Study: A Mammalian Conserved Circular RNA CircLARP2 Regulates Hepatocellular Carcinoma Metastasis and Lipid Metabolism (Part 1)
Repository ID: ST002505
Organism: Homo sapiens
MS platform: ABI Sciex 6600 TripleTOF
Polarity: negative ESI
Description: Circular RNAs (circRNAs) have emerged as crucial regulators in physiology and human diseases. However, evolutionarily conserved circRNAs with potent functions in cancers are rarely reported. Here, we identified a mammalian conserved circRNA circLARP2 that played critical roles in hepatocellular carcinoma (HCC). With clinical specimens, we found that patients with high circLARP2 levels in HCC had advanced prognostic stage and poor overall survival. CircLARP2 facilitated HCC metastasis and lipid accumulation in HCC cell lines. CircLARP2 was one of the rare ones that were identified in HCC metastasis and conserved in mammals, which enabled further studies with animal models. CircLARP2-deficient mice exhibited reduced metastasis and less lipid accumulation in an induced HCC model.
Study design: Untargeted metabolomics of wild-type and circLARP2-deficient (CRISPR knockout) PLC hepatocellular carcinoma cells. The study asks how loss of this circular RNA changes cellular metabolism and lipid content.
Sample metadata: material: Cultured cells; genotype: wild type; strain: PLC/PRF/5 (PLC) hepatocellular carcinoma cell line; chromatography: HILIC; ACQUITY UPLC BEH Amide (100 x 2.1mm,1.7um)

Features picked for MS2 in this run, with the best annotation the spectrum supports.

{"SpectrumId": 1, "CollisionEnergy": 25, "RetentionTimeS": 589, "PrecursorCharge": "1-", "PrecMz": 708.5007, "peakList": [[303.234, 999, "C20H31O2-"], [708.506, 164, "C40H71NO7P- (precursor)"], [289.220, 157], [422.271, 151], [259.243, 79, "C19H31-"], [217.854, 47], [189.000, 44], [292.092, 41], [285.125, 40], [225.020, 36], [299.930, 36]]}
Interpretation: Ion C40H71NO7P-, likely [M-H]- of C40H72NO7P; structure open. Estimated probability 0.97.

{"SpectrumId": 2, "CollisionEnergy": 25, "RetentionTimeS": 590, "PrecursorCharge": "1-", "PrecMz": 861.5524, "peakList": [[861.554, 999, "C45H82O13P- (precursor)"], [279.234, 393, "C18H31O2-"], [241.012, 304, "C6H10O8P-"], [283.267, 244], [419.258, 150, "C21H40O6P-"], [327.235, 135, "C22H31O2-"], [581.314, 135], [152.995, 127, "C3H6O5P-"], [801.566, 93], [328.238, 91], [223.002, 86, "C6H8O7P-"], [78.958, 58], [284.247, 47], [297.039, 47, "C9H14O9P-"], [577.285, 31], [259.023, 31, "C6H12O9P-"], [491.339, 28, "C29H47O6-"], [281.249, 26, "C18H33O2-"], [255.236, 25], [307.264, 25, "C20H35O2-"], [490.334, 24], [315.051, 17, "C16H11O7-"], [599.325, 15], [499.686, 13], [836.165, 13], [705.097, 12], [621.141, 12], [426.261, 12]]}
Interpretation: Ion C45H82O13P-, likely [M-H]- of C45H83O13P; structure open. Estimated probability 0.96.

{"SpectrumId": 3, "CollisionEnergy": 25, "RetentionTimeS": 590, "PrecursorCharge": "1-", "PrecMz": 760.5162, "peakList": [[227.202, 999, "C14H27O2-"], [673.484, 583, "C37H70O8P- loss of C3H5NO2"], [253.218, 538, "C16H29O2-"], [255.234, 528, "C16H31O2-"], [700.532, 518], [152.996, 429, "C3H6O5P-"], [281.249, 367, "C18H33O2-"], [391.227, 343, "C19H36O6P-"], [283.265, 333, "C18H35O2-"], [419.258, 251, "C21H40O6P-"], [251.203, 249, "C16H27O2-"], [78.958, 222], [409.237, 149, "C19H38O7P-"], [760.517, 140, "C40H75NO10P- (precursor)"], [437.268, 92, "C21H42O7P-"], [490.332, 86, "C25H49NO6P-"], [417.242, 74, "C21H38O6P-"], [701.561, 44], [466.334, 39], [389.212, 37], [472.324, 37], [96.969, 35], [464.317, 35], [168.043, 28], [329.251, 25], [283.298, 24], [301.900, 23]]}
Interpretation: Composition C40H75NO10P-; not identified further. Estimated probability 1.00.

{"SpectrumId": 4, "CollisionEnergy": 25, "RetentionTimeS": 590, "PrecursorCharge": "1-", "PrecMz": 866.5957, "peakList": [[329.249, 999, "C22H33O2-"], [806.578, 591], [357.279, 575], [241.218, 424, "C15H29O2-"], [269.248, 299], [301.899, 278], [331.266, 183, "C22H35O2-"], [267.234, 170, "C17H31O2-"], [222.059, 150], [188.882, 133], [83.930, 113]]}
Interpretation: Lipid: PC 39:5 (C47H84NO8P, [M+HCOO]-). Sum composition; the individual chains are not resolved.

{"SpectrumId": 5, "CollisionEnergy": 25, "RetentionTimeS": 591, "PrecursorCharge": "1-", "PrecMz": 786.5323, "peakList": [[283.266, 999, "C18H35O2-"], [699.501, 995, "C39H72O8P- loss of C3H5NO2"], [152.996, 687, "C3H6O5P-"], [281.250, 616, "C18H33O2-"], [419.259, 560, "C21H40O6P-"], [279.234, 409, "C18H31O2-"], [417.242, 364, "C21H38O6P-"], [78.958, 319], [277.219, 229, "C18H29O2-"], [437.269, 229, "C21H42O7P-"], [786.534, 223, "C42H77NO10P- (precursor)"], [251.202, 133, "C16H27O2-"], [726.550, 128], [415.230, 124, "C28H31O3-"], [435.254, 122, "C21H40O7P-"], [96.969, 39], [309.282, 35], [255.235, 23], [466.332, 20]]}
Interpretation: Level 3: PS 36:2 | C42H78NO10P | [M-H]-.

{"SpectrumId": 6, "CollisionEnergy": 25, "RetentionTimeS": 591, "PrecursorCharge": "1-", "PrecMz": 875.5678, "peakList": [[875.568, 999, "C46H84O13P- (precursor)"], [241.013, 325, "C6H10O8P-"], [295.265, 319, "C19H35O2-"], [281.250, 277, "C18H33O2-"], [152.996, 117, "C3H6O5P-"], [431.257, 96], [223.002, 77, "C6H8O7P-"], [593.310, 77, "C28H50O11P-"], [89.024, 65], [78.958, 64], [417.241, 59], [101.023, 47], [297.039, 42, "C9H14O9P-"], [579.295, 38, "C27H48O11P-"], [113.024, 31], [781.179, 30], [830.078, 29], [842.378, 28], [177.175, 24], [79.978, 23], [264.946, 23]]}
Interpretation: Level 3: PI 18:1_19:1 | C46H85O13P | [M-H]-.

{"SpectrumId": 7, "CollisionEnergy": 25, "RetentionTimeS": 592, "PrecursorCharge": "1-", "PrecMz": 738.5111, "peakList": [[303.234, 999, "C20H31O2-"], [255.234, 438, "C16H31O2-"], [738.511, 144, "C41H73NO8P- (precursor)"], [259.245, 76, "C19H31-"], [452.280, 52, "C21H43NO7P-"], [140.011, 41], [196.039, 27], [301.899, 26]]}
Interpretation: Level 3: PE 16:0_20:4 | C41H74NO8P | [M-H]-. Chain lengths come from the fragments; sn-positions and double-bond positions are open.

{"SpectrumId": 8, "CollisionEnergy": 25, "RetentionTimeS": 592, "PrecursorCharge": "1-", "PrecMz": 700.5313, "peakList": [[253.218, 999, "C16H29O2-"], [227.202, 251, "C14H27O2-"], [700.531, 166, "C39H75NO7P- (precursor)"], [464.316, 70, "C23H47NO6P-"], [281.250, 45, "C18H33O2-"], [446.305, 31], [255.234, 29]]}
Interpretation: Composition C39H75NO7P-; not identified further. Estimated probability 1.00.
